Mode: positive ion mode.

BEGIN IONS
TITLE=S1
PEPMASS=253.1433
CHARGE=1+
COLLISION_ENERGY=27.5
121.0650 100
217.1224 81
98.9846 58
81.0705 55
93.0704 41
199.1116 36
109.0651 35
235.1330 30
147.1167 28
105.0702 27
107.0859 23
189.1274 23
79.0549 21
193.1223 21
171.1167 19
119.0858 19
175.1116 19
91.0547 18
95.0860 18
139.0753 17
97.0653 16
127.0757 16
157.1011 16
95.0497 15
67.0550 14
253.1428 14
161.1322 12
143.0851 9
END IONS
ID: The ion is C14H21O4+. Estimated probability 1.00.
Annotated peaks: 67.0550: C5H7+ | 79.0549: C6H7+ | 81.0705: C6H9+ | 91.0547: C7H7+ | 93.0704: C7H9+ | 95.0497: C6H7O+ | 95.0860: C7H11+ | 97.0653: C6H9O+ | 105.0702: C8H9+ | 107.0859: C8H11+ | 109.0651: C7H9O+ | 119.0858: C9H11+ | 121.0650: C8H9O+ | 127.0757: C7H11O2+ | 139.0753: C8H11O2+ | 143.0851: C11H11+ | 147.1167: C11H15+ | 157.1011: C12H13+ (C2H8O4 lost) | 161.1322: C12H17+ (C2H4O4 lost) | 171.1167: C13H15+ (CH6O4 lost) | 175.1116: C12H15O+ (C2H6O3 lost) | 189.1274: C13H17O+ (CH2O2 + H2O lost) | 193.1223: C12H17O2+ (C2H4O2 lost) | 199.1116: C14H15O+ (3 H2O lost) | 217.1224: C14H17O2+ (2 H2O lost) | 235.1330: C14H19O3+ (H2O lost) | 253.1428: C14H21O4+ precursor

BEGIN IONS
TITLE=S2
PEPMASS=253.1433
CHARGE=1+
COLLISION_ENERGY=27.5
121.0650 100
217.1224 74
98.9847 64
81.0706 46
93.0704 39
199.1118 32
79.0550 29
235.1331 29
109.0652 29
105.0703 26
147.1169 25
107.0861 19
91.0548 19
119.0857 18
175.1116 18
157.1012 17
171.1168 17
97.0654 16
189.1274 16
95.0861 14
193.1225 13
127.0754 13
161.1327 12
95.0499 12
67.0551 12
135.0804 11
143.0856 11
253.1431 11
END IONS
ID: The ion is C14H21O4+. Estimated probability 1.00.
Annotated peaks: 67.0551: C5H7+ | 79.0550: C6H7+ | 81.0706: C6H9+ | 91.0548: C7H7+ | 93.0704: C7H9+ | 95.0499: C6H7O+ | 95.0861: C7H11+ | 97.0654: C6H9O+ | 105.0703: C8H9+ | 107.0861: C8H11+ | 109.0652: C7H9O+ | 119.0857: C9H11+ | 121.0650: C8H9O+ | 127.0754: C7H11O2+ | 135.0804: C9H11O+ | 143.0856: C11H11+ | 147.1169: C11H15+ | 157.1012: C12H13+ (C2H8O4 lost) | 161.1327: C12H17+ (C2H4O4 lost) | 171.1168: C13H15+ (CH6O4 lost) | 175.1116: C12H15O+ (C2H6O3 lost) | 189.1274: C13H17O+ (CH2O2 + H2O lost) | 193.1225: C12H17O2+ (C2H4O2 lost) | 199.1118: C14H15O+ (3 H2O lost) | 217.1224: C14H17O2+ (2 H2O lost) | 235.1331: C14H19O3+ (H2O lost) | 253.1431: C14H21O4+ precursor

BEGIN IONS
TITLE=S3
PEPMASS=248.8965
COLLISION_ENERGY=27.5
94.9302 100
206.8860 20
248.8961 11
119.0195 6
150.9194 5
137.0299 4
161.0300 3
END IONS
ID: Not annotated.

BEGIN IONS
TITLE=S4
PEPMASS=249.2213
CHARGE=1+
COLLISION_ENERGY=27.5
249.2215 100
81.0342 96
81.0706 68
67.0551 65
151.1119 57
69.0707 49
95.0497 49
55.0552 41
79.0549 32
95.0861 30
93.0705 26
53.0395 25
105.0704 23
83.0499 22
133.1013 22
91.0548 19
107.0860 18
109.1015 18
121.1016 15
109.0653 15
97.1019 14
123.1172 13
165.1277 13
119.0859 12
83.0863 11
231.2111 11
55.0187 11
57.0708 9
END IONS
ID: The ion is C17H29O+. Estimated probability 1.00.
Annotated peaks: 53.0395: C4H5+ | 55.0187: C3H3O+ | 55.0552: C4H7+ | 57.0708: C4H9+ | 67.0551: C5H7+ | 69.0707: C5H9+ | 79.0549: C6H7+ | 81.0342: C5H5O+ | 81.0706: C6H9+ | 83.0499: C5H7O+ | 83.0863: C6H11+ | 91.0548: C7H7+ | 93.0705: C7H9+ | 95.0497: C6H7O+ | 95.0861: C7H11+ | 97.1019: C7H13+ | 105.0704: C8H9+ | 107.0860: C8H11+ | 109.0653: C7H9O+ | 109.1015: C8H13+ | 119.0859: C9H11+ | 121.1016: C9H13+ | 123.1172: C9H15+ | 133.1013: C10H13+ | 151.1119: C10H15O+ (C7H14 lost) | 165.1277: C11H17O+ (C6H12 lost) | 231.2111: C17H27+ (H2O lost) | 249.2215: C17H29O+ precursor

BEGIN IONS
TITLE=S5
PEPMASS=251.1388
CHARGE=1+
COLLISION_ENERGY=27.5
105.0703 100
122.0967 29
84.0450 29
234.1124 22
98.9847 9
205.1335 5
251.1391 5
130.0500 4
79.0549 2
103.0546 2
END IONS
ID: Ion C13H19N2O3+, likely [M+H]+ of C13H18N2O3; structure open. Likely class: Carboxylic acids and derivatives. Estimated probability 0.99.
Annotated peaks: 84.0450: C4H6NO+ | 105.0703: C8H9+ | 122.0967: C8H12N+ | 130.0500: C5H8NO3+ | 205.1335: C12H17N2O+ (CH2O2 lost) | 234.1124: C13H16NO3+ (NH3 lost) | 251.1391: C13H19N2O3+ precursor
Ranked candidates for C13H18N2O3 [M+H]+: 2-amino-5-oxo-5-(2-phenylethylamino)pentanoic acid, NC(CCC(=O)NCCc1ccccc1)C(=O)O (in silico) 0.23 | something else 0.77

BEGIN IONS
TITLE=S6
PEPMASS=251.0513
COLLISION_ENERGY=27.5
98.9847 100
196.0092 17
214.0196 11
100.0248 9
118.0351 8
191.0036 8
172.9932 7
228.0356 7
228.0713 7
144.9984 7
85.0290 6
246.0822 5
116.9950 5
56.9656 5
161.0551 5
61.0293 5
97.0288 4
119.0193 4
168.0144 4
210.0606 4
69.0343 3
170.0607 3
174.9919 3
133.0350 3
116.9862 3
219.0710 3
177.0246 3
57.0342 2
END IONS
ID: Not annotated.

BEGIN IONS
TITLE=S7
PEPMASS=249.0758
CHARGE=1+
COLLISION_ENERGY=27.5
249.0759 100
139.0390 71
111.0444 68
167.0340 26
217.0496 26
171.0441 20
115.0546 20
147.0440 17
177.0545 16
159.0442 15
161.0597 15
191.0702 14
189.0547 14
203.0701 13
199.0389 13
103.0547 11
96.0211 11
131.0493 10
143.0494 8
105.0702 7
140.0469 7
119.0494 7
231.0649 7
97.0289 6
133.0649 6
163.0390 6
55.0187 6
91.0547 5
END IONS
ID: Ion C13H13O5+, likely [M+H]+ of C13H12O5; structure open. Estimated probability 0.83.
Annotated peaks: 55.0187: C3H3O+ | 91.0547: C7H7+ | 96.0211: C5H4O2+• | 97.0289: C5H5O2+ | 103.0547: C8H7+ | 105.0702: C8H9+ | 111.0444: C6H7O2+ | 115.0546: C9H7+ | 119.0494: C8H7O+ | 131.0493: C9H7O+ | 133.0649: C9H9O+ | 139.0390: C7H7O3+ | 143.0494: C10H7O+ | 147.0440: C9H7O2+ | 159.0442: C10H7O2+ (C3H6O3 lost) | 161.0597: C10H9O2+ (C3H4O3 lost) | 163.0390: C9H7O3+ (C4H6O2 lost) | 167.0340: C8H7O4+ (C5H6O lost) | 171.0441: C11H7O2+ (C2H6O3 lost) | 177.0545: C10H9O3+ (C3H4O2 lost) | 189.0547: C11H9O3+ (C2H4O2 lost) | 191.0702: C11H11O3+ (C2H2O2 lost) | 199.0389: C12H7O3+ (CH6O2 lost) | 203.0701: C12H11O3+ (CH2O2 lost) | 217.0496: C12H9O4+ (CH4O lost) | 231.0649: C13H11O4+ (H2O lost) | 249.0759: C13H13O5+ precursor

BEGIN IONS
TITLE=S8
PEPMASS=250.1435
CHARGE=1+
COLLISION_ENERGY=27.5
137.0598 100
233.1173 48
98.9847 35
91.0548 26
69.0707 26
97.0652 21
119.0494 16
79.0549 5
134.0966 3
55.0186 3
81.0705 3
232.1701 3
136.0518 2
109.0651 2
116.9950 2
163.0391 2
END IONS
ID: The ion is C14H20NO3+. Estimated probability 0.99.
Annotated peaks: 69.0707: C5H9+ | 79.0549: C6H7+ | 91.0548: C7H7+ | 97.0652: C6H9O+ | 119.0494: C8H7O+ | 137.0598: C8H9O2+ | 233.1173: C14H17O3+ (NH3 lost)

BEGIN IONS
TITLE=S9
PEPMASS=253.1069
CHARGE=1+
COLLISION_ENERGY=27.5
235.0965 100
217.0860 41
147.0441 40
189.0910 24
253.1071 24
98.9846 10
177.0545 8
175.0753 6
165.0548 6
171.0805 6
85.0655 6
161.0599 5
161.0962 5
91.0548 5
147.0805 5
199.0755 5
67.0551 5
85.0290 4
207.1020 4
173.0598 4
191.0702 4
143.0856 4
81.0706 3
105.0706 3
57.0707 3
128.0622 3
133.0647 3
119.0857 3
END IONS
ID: Ion C13H17O5+, likely [M+H]+ of C13H16O5; structure open. Estimated probability 0.94.
Annotated peaks: 67.0551: C5H7+ | 85.0290: C4H5O2+ | 85.0655: C5H9O+ | 91.0548: C7H7+ | 147.0441: C9H7O2+ | 147.0805: C10H11O+ | 161.0599: C10H9O2+ (C3H8O3 lost) | 161.0962: C11H13O+ (C2H4O4 lost) | 165.0548: C9H9O3+ (C4H8O2 lost) | 171.0805: C12H11O+ (CH6O4 lost) | 175.0753: C11H11O2+ (C2H6O3 lost) | 177.0545: C10H9O3+ (C3H8O2 lost) | 189.0910: C12H13O2+ (CH2O2 + H2O lost) | 199.0755: C13H11O2+ (3 H2O lost) | 207.1020: C12H15O3+ (CH2O2 lost) | 217.0860: C13H13O3+ (2 H2O lost) | 235.0965: C13H15O4+ (H2O lost) | 253.1071: C13H17O5+ precursor

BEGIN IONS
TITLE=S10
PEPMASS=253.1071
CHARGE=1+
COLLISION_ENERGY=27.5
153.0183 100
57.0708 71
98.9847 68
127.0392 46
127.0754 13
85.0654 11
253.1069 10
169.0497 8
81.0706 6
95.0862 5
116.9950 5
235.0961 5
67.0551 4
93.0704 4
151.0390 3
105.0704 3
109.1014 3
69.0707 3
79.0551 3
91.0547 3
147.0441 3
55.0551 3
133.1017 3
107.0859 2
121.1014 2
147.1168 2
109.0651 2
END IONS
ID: Ion C13H17O5+, likely [M+H]+ of C13H16O5; structure open. Estimated probability 0.91.
Annotated peaks: 57.0708: C4H9+ | 67.0551: C5H7+ | 81.0706: C6H9+ | 85.0654: C5H9O+ | 95.0862: C7H11+ | 127.0392: C6H7O3+ | 127.0754: C7H11O2+ | 153.0183: C7H5O4+ | 169.0497: C8H9O4+ (C5H8O lost) | 235.0961: C13H15O4+ (H2O lost) | 253.1069: C13H17O5+ precursor
Ranked candidates for C13H16O5 [M+H]+: 2-butyl-2,5,7-trihydroxy-3H-chromen-4-one, CCCCC1(O)CC(=O)c2c(O)cc(O)cc2O1 0.09 | CCCCC(=O)CC(=O)c1c(O)cc(O)cc1O (in silico) 0.04 | something else 0.87

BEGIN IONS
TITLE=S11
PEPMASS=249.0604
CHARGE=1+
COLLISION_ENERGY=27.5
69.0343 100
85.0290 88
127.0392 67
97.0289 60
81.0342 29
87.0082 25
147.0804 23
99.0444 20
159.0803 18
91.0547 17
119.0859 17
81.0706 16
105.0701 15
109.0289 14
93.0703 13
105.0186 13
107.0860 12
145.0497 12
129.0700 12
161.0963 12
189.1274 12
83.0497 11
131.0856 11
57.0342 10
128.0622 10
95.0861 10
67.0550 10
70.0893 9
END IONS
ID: The ion is C9H13O8+. Estimated probability 0.99.
Annotated peaks: 57.0342: C3H5O+ | 67.0550: C5H7+ | 69.0343: C4H5O+ | 81.0342: C5H5O+ | 81.0706: C6H9+ | 83.0497: C5H7O+ | 85.0290: C4H5O2+ | 87.0082: C3H3O3+ | 91.0547: C7H7+ | 93.0703: C7H9+ | 97.0289: C5H5O2+ | 99.0444: C5H7O2+ | 105.0186: C3H5O4+ | 109.0289: C6H5O2+ | 127.0392: C6H7O3+ | 145.0497: C6H9O4+
Ranked candidates for C9H14O9 [M+H-H2O]+: O=C(O)CC(=O)OCC1OC(O)C(O)C(O)C1O 0.27 | something else 0.73

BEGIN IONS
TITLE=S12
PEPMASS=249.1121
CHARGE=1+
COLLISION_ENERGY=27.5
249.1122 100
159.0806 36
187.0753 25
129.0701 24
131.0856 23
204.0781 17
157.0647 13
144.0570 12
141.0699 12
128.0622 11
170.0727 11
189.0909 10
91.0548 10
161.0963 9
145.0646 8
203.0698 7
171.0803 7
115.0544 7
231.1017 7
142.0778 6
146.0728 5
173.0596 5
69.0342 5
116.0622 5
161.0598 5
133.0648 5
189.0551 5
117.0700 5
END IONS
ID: The ion is C14H17O4+. Estimated probability 1.00.
Annotated peaks: 69.0342: C4H5O+ | 91.0548: C7H7+ | 115.0544: C9H7+ | 116.0622: C9H8+• | 117.0700: C9H9+ | 128.0622: C10H8+• | 129.0701: C10H9+ | 131.0856: C10H11+ | 133.0648: C9H9O+ | 141.0699: C11H9+ | 142.0778: C11H10+• | 144.0570: C10H8O+• | 145.0646: C10H9O+ | 146.0728: C10H10O+• | 157.0647: C11H9O+ (C3H8O3 lost) | 159.0806: C11H11O+ (C3H6O3 lost) | 161.0598: C10H9O2+ (C4H8O2 lost) | 161.0963: C11H13O+ (C3H4O3 lost) | 170.0727: C12H10O+• | 171.0803: C12H11O+ (C2H6O3 lost) | 173.0596: C11H9O2+ (C3H8O2 lost) | 187.0753: C12H11O2+ (C2H6O2 lost) | 189.0551: C11H9O3+ (C3H8O lost) | 189.0909: C12H13O2+ (C2H4O2 lost) | 203.0698: C12H11O3+ (C2H6O lost) | 204.0781: C12H12O3+• | 231.1017: C14H15O3+ (H2O lost) | 249.1122: C14H17O4+ precursor

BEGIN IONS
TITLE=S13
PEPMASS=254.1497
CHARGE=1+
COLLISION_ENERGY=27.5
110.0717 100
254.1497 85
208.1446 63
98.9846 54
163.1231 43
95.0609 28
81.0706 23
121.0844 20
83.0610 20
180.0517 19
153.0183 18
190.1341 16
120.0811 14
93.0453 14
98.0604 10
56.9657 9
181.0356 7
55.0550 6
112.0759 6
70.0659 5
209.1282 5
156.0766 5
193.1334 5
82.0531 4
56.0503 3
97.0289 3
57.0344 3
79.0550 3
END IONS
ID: Ion C12H20N3O3+, likely [M+H]+ of C12H19N3O3; structure open. Likely class: Carboxylic acids and derivatives. Estimated probability 0.96.
Annotated peaks: 55.0550: C4H7+ | 70.0659: C4H8N+ | 81.0706: C6H9+ | 83.0610: C4H7N2+ | 93.0453: C5H5N2+ | 95.0609: C5H7N2+ | 98.0604: C5H8NO+ | 110.0717: C5H8N3+ | 120.0811: C8H10N+ | 156.0766: C6H10N3O2+ (C6H10O lost) | 163.1231: C10H15N2+ (C2H5NO3 lost) | 190.1341: C11H16N3+ (CH2O2 + H2O lost) | 193.1334: C11H17N2O+ (CH3NO2 lost) | 208.1446: C11H18N3O+ (CH2O2 lost) | 209.1282: C11H17N2O2+ (CH3NO lost) | 254.1497: C12H20N3O3+ precursor

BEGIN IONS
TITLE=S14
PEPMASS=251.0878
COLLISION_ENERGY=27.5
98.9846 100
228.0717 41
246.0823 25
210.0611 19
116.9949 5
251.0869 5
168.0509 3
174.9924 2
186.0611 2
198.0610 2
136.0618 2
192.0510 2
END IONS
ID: No annotation.

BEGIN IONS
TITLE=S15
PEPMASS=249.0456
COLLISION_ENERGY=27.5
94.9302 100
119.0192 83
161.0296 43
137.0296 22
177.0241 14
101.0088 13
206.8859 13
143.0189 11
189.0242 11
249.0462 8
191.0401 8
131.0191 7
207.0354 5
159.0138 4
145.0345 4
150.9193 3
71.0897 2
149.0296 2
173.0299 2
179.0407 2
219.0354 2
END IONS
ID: Not annotated.

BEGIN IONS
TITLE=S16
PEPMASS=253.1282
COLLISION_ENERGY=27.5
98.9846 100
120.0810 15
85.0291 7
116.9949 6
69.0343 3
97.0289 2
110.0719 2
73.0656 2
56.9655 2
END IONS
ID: Unassigned.

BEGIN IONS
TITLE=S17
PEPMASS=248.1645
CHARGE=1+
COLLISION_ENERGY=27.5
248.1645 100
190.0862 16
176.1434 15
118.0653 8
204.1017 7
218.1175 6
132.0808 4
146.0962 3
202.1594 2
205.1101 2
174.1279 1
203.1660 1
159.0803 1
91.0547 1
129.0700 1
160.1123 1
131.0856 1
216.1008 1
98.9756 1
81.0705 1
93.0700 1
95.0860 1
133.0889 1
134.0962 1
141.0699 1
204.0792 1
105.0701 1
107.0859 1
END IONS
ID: Ion C15H22NO2+, likely [M+H]+ of C15H21NO2; structure open. Estimated probability 0.94.
Annotated peaks: 91.0547: C7H7+ | 118.0653: C8H8N+ | 129.0700: C10H9+ | 131.0856: C10H11+ | 132.0808: C9H10N+ | 146.0962: C10H12N+ | 159.0803: C11H11O+ (C4H11NO lost) | 160.1123: C11H14N+ (C4H8O2 lost) | 174.1279: C12H16N+ (C3H6O2 lost) | 176.1434: C12H18N+ (C3H4O2 lost) | 190.0862: C11H12NO2+ (C4H10 lost) | 202.1594: C14H20N+ (CH2O2 lost) | 204.1017: C12H14NO2+ (C3H8 lost) | 205.1101: C12H15NO2+• | 218.1175: C13H16NO2+ (C2H6 lost) | 248.1645: C15H22NO2+ precursor

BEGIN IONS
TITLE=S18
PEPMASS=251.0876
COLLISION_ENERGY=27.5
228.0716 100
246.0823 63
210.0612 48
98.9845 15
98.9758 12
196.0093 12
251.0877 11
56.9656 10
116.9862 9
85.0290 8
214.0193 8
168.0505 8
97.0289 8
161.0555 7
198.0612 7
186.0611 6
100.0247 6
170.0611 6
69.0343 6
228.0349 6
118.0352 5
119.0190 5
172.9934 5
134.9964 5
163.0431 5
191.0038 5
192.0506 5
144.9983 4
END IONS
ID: Unknown.

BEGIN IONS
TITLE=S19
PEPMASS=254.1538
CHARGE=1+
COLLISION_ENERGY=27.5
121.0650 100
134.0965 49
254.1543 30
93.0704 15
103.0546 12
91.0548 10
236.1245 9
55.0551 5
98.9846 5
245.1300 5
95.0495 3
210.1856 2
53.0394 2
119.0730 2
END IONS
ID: The ion is C17H20NO+. Estimated probability 0.99.
Annotated peaks: 55.0551: C4H7+ | 91.0548: C7H7+ | 93.0704: C7H9+ | 103.0546: C8H7+ | 121.0650: C8H9O+ | 134.0965: C9H12N+ | 254.1543: C17H20NO+ precursor

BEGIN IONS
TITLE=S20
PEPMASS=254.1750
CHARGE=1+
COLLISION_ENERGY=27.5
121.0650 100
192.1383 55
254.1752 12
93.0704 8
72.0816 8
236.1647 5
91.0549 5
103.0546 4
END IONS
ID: Ion C14H24NO3+, likely [M+H]+ of C14H23NO3; structure open. Likely class: Phenols. Estimated probability 0.99.
Annotated peaks: 72.0816: C4H10N+ | 91.0549: C7H7+ | 93.0704: C7H9+ | 121.0650: C8H9O+ | 192.1383: C12H18NO+ (C2H6O2 lost) | 236.1647: C14H22NO2+ (H2O lost) | 254.1752: C14H24NO3+ precursor

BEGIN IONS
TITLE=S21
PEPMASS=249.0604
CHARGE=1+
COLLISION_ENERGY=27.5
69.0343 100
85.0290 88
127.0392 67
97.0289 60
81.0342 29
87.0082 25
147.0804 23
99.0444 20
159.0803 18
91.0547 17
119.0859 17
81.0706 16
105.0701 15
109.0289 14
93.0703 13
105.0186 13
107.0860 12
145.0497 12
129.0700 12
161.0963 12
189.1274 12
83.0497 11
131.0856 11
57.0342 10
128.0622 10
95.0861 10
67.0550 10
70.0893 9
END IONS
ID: The ion is C9H13O8+. Estimated probability 0.99.
Annotated peaks: 57.0342: C3H5O+ | 67.0550: C5H7+ | 69.0343: C4H5O+ | 81.0342: C5H5O+ | 81.0706: C6H9+ | 83.0497: C5H7O+ | 85.0290: C4H5O2+ | 87.0082: C3H3O3+ | 91.0547: C7H7+ | 93.0703: C7H9+ | 97.0289: C5H5O2+ | 99.0444: C5H7O2+ | 105.0186: C3H5O4+ | 109.0289: C6H5O2+ | 127.0392: C6H7O3+ | 145.0497: C6H9O4+
Ranked candidates for C9H14O9 [M+H-H2O]+: O=C(O)CC(=O)OCC1OC(O)C(O)C(O)C1O 0.27 | something else 0.73

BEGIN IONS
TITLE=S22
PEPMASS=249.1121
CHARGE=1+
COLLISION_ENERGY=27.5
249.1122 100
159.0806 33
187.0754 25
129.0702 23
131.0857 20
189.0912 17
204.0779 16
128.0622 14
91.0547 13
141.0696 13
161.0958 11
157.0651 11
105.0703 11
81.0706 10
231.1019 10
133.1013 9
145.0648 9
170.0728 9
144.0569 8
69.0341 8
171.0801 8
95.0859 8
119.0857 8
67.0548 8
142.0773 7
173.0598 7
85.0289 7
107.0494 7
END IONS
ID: The ion is C14H17O4+. Estimated probability 1.00.
Annotated peaks: 67.0548: C5H7+ | 69.0341: C4H5O+ | 81.0706: C6H9+ | 85.0289: C4H5O2+ | 91.0547: C7H7+ | 95.0859: C7H11+ | 105.0703: C8H9+ | 107.0494: C7H7O+ | 119.0857: C9H11+ | 128.0622: C10H8+• | 129.0702: C10H9+ | 131.0857: C10H11+ | 133.1013: C10H13+ | 141.0696: C11H9+ | 142.0773: C11H10+• | 144.0569: C10H8O+• | 145.0648: C10H9O+ | 157.0651: C11H9O+ (C3H8O3 lost) | 159.0806: C11H11O+ (C3H6O3 lost) | 161.0958: C11H13O+ (C3H4O3 lost) | 170.0728: C12H10O+• | 171.0801: C12H11O+ (C2H6O3 lost) | 173.0598: C11H9O2+ (C3H8O2 lost) | 187.0754: C12H11O2+ (C2H6O2 lost) | 189.0912: C12H13O2+ (C2H4O2 lost) | 204.0779: C12H12O3+• | 231.1019: C14H15O3+ (H2O lost) | 249.1122: C14H17O4+ precursor

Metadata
Species named by the depositors: Indigofera bungeana
Instrument: Q Exactive
Project: Reference metabolome of Indigofera bungeana, several tissues, redundant spectra removed
